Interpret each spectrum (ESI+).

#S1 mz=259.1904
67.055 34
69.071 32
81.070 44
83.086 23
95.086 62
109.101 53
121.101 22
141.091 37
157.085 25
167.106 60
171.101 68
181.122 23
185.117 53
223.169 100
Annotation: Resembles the [M+H]+ spectrum of FA 14:1 (m/z 227.2006); the precursor differs by +O2. Ion C14H27O4+, neutral C14H26O4. The scaffold is a hypothesis. Retention 3177 s.

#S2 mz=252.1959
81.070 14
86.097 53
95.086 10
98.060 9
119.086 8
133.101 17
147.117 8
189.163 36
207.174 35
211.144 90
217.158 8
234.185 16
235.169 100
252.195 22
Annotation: Composition C15H26NO2+; not identified further. Estimated probability 1.00. Retention 3179 s.

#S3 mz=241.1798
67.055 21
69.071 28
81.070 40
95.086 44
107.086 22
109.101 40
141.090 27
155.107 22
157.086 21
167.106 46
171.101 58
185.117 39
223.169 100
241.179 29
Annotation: Fragment formulas: 223.169 C14H23O2+, 171.101 C9H15O3+, 167.106 C10H15O2+. Composition C14H25O3+; not identified further. Estimated probability 0.99. Retention 3182 s.

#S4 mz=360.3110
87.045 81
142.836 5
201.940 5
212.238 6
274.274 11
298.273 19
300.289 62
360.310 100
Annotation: Fragment formulas: 300.289 C18H38NO2+, 298.273 C18H36NO2+, 87.045 C4H7O2+. Composition C20H42NO4+; not identified further. Estimated probability 1.00. Retention 3185 s.

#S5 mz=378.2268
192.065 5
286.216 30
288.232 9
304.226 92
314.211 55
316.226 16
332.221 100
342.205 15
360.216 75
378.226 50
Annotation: Fragments: 360.216 C21H30NO4+, 332.221 C20H30NO3+, 304.226 C19H30NO2+. Likely formula C21H31NO5 ([M+H]+, ion C21H32NO5+). Estimated probability 0.89. Retention 3200 s.

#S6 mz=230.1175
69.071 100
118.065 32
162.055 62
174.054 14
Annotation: Likely formula C14H15NO2 ([M+H]+, ion C14H16NO2+). Likely class: Indoles and derivatives. Estimated probability 0.99. Retention 3208 s.
Structure candidates for C14H15NO2 [M+H]+, most likely first: 1-(3-methylbut-2-enyl)indole-3-carboxylic acid, CC(C)=CCn1cc(C(=O)O)c2ccccc21 (48%); something else (52%)

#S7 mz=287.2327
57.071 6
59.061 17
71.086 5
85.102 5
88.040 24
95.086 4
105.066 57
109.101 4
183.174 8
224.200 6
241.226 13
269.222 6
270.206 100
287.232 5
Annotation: Fragment formulas: 270.206 C15H28NO3+, 269.222 C15H29N2O2+, 183.174 C12H23O+, 105.066 C3H9N2O2+, 88.040 C3H6NO2+, 59.061 C2H7N2+. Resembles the [M+H]+ spectrum of Asn-C12:0 (CCCCCCCCCCCC(=O)NC(CC(N)=O)C(=O)O, m/z 315.2278); the precursor differs by -CO. Ion C15H31N2O3+, neutral C15H30N2O3. The link is tentative. Retention 3229 s.

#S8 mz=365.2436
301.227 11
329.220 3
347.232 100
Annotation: Likely formula C20H32N2O4 ([M+H]+, ion C20H33N2O4+). Estimated probability 0.95. Retention 3242 s.
Structure candidates for C20H32N2O4 [M+H]+, most likely first: O=C(O)C1CC(C2CC(C(=O)O)C3CCCCC3N2)NC2CCCCC21 (7%); O=C(O)CCCCCCCCCCCCCC(=O)Nc1ncccc1O (in silico) (4%); something else (89%)

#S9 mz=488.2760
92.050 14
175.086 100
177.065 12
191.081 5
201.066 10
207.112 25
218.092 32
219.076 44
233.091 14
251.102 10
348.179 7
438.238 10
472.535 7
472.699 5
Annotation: Unknown. Retention 3254 s.

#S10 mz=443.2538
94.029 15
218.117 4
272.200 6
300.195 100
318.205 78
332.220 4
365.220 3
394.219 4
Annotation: Composition C25H35N2O5+; not identified further. Estimated probability 1.00. Retention 3270 s.

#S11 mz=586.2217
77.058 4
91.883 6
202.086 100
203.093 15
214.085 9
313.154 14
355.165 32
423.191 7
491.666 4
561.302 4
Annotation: Not annotated. Retention 3284 s.

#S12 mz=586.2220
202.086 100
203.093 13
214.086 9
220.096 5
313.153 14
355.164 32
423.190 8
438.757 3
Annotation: No annotation. Retention 3287 s.

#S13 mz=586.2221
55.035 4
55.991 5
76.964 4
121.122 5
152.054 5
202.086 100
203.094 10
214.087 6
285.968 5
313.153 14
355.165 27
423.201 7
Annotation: No annotation. Retention 3291 s.

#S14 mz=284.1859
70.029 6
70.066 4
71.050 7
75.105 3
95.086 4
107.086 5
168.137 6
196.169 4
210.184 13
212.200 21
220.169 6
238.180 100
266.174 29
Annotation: Composition C15H26NO4+; not identified further. Estimated probability 1.00. Retention 3337 s.

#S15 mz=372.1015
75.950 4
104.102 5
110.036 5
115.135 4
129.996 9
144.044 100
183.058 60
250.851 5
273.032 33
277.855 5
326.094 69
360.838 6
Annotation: Fragments: 326.094 C17H16N3O2S+, 273.032 C13H9N2O3S+, 183.058 C8H11N2OS+, 144.044 C9H6NO+, 129.996 C4H4NO2S+. Likely formula C18H17N3O4S ([M+H]+, ion C18H18N3O4S+). Likely class: Indoles and derivatives. Estimated probability 0.99. Retention 3346 s.
Structure candidates for C18H17N3O4S [M+H]+, most likely first: CC(C)C(NC(=O)c1csc(C(=O)c2c[nH]c3ccccc23)n1)C(=O)O (in silico) (23%); something else (77%)

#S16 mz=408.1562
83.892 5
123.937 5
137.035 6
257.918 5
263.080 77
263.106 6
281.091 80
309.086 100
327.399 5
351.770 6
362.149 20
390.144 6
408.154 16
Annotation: Likely formula C22H21N3O5 ([M+H]+, ion C22H22N3O5+). Estimated probability 0.94. Retention 3355 s.
Structure candidates for C22H21N3O5 [M+H]+, most likely first: CC(C)C(NC(=O)c1cc2c([nH]c3ccccc32)c(-c2ccc(CO)o2)n1)C(=O)O (in silico) (23%); something else (77%)

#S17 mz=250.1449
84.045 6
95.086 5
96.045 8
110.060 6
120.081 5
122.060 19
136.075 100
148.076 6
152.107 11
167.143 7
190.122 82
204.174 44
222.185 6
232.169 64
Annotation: Composition C14H20NO3+; not identified further. Estimated probability 0.99. Retention 3364 s.

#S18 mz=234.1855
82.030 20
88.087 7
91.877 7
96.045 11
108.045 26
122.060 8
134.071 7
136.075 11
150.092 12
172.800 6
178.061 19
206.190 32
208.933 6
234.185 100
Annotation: Composition C15H24NO+; not identified further. Estimated probability 0.98. Retention 3371 s.

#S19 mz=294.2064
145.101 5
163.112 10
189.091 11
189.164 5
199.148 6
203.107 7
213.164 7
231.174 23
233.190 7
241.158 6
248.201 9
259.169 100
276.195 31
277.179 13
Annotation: Main product ions: 277.179 C17H25O3+, 276.195 C17H26NO2+, 259.169 C17H23O2+, 248.201 C16H26NO+, 231.174 C16H23O+, 163.112 C11H15O+. Composition C17H28NO3+; not identified further. Estimated probability 0.99. Retention 3399 s.

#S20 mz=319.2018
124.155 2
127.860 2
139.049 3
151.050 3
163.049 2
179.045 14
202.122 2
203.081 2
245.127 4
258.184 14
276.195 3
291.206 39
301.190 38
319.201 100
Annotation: Likely formula C18H26N2O3 ([M+H]+, ion C18H27N2O3+). Estimated probability 0.74. Retention 3406 s.

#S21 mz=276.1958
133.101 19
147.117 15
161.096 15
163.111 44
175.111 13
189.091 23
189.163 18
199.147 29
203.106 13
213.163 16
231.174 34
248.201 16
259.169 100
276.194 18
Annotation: Peaks explained: 259.169 C17H23O2+, 231.174 C16H23O+, 163.111 C11H15O+. Best ion formula, uncertain: C17H26NO2+. Estimated probability 0.56. Retention 3430 s.

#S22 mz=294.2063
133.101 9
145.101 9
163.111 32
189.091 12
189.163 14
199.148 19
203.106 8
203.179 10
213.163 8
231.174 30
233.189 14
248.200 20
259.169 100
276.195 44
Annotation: Main product ions: 276.195 C17H26NO2+, 259.169 C17H23O2+, 248.200 C16H26NO+, 231.174 C16H23O+, 199.148 C15H19+, 163.111 C11H15O+. Composition C17H28NO3+; not identified further. Estimated probability 0.99. Retention 3431 s.

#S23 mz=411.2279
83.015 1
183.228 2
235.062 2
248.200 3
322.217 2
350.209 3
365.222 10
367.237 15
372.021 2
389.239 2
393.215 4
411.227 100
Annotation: Best ion formula, uncertain: C24H31N2O4+. Estimated probability 0.57. Retention 3437 s.

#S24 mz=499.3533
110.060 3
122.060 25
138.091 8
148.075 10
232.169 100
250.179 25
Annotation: Fragment formulas: 250.179 C15H24NO2+, 232.169 C15H22NO+, 148.075 C9H10NO+, 122.060 C7H8NO+. Composition C30H47N2O4+; not identified further. Estimated probability 0.97. Retention 3468 s.

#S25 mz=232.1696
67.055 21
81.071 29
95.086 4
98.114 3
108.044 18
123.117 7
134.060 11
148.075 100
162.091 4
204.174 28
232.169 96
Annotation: Composition C15H22NO+; not identified further. Estimated probability 1.00. Retention 3473 s.

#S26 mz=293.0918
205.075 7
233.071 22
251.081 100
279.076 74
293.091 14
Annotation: Peaks explained: 279.076 C16H11N2O3+, 251.081 C15H11N2O2+, 233.071 C15H9N2O+. Likely formula C17H12N2O3 ([M+H]+, ion C17H13N2O3+). Estimated probability 0.99. Retention 3477 s.
Structure candidates for C17H12N2O3 [M+H]+, most likely first: methyl 1-(furan-3-yl)-9H-pyrido[3,4-b]indole-3-carboxylate, COC(=O)c1cc2c([nH]c3ccccc32)c(-c2ccoc2)n1 (38%); methyl 1-(furan-2-yl)-9H-pyrido[3,4-b]indole-3-carboxylate, COC(=O)c1cc2c([nH]c3ccccc32)c(-c2ccco2)n1 (21%); something else (41%)

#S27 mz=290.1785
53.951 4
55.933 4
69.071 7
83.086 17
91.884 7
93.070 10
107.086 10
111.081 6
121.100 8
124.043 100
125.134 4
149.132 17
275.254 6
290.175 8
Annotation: Fragments: 149.132 C11H17+, 124.043 C3H10NO2S+, 121.100 C9H13+, 107.086 C8H11+, 93.070 C7H9+, 83.086 C6H11+. Composition C14H28NO3S+; not identified further. Estimated probability 0.99. Retention 3491 s.

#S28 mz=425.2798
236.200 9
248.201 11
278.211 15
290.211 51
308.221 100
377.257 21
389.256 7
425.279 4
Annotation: Assigned ions: 377.257 C25H33N2O+, 308.221 C18H30NO3+, 290.211 C18H28NO2+. Likely formula C26H36N2O3 ([M+H]+, ion C26H37N2O3+). Estimated probability 0.90. Retention 3531 s.

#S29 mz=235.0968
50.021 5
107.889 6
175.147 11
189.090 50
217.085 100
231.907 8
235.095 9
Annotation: Peaks explained: 217.085 C13H13O3+, 189.090 C12H13O2+. Composition C13H15O4+; not identified further. Estimated probability 0.98. Retention 3540 s.

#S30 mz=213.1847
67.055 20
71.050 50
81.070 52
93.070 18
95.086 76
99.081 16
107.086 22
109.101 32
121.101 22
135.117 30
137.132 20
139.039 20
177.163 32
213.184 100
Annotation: Composition C13H25O2+; not identified further. Estimated probability 1.00. Retention 3588 s.

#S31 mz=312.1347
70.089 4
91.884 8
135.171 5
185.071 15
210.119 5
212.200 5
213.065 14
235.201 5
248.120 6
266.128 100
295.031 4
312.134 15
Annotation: Fragments: 266.128 C16H16N3O+, 248.120 C16H14N3+, 213.065 C12H9N2O2+, 185.071 C11H9N2O+. Likely formula C17H17N3O3 ([M+H]+, ion C17H18N3O3+). Estimated probability 0.98. Retention 3597 s.
Structure candidates for C17H17N3O3 [M+H]+, most likely first: CC(C)C(NC(=O)c1cc2c(cn1)[nH]c1ccccc12)C(=O)O (31%); CC(C)C(NC(=O)c1nccc2c1[nH]c1ccccc12)C(=O)O (in silico) (9%); something else (60%)

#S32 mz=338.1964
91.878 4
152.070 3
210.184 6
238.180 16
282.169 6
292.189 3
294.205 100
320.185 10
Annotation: Composition C18H28NO5+; not identified further. Estimated probability 1.00. Retention 3607 s.

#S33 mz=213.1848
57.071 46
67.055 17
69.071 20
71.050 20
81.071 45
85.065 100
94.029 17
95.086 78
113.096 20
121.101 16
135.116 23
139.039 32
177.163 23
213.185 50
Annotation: Likely formula C13H24O2 ([M+H]+, ion C13H25O2+). Estimated probability 0.88. Retention 3635 s.

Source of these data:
Species: Streptomyces coelicolor
MS platform: Diones UltiMate 3000
Preparation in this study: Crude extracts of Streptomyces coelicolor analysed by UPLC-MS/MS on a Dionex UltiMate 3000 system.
Title: Streptomyces data August 2019
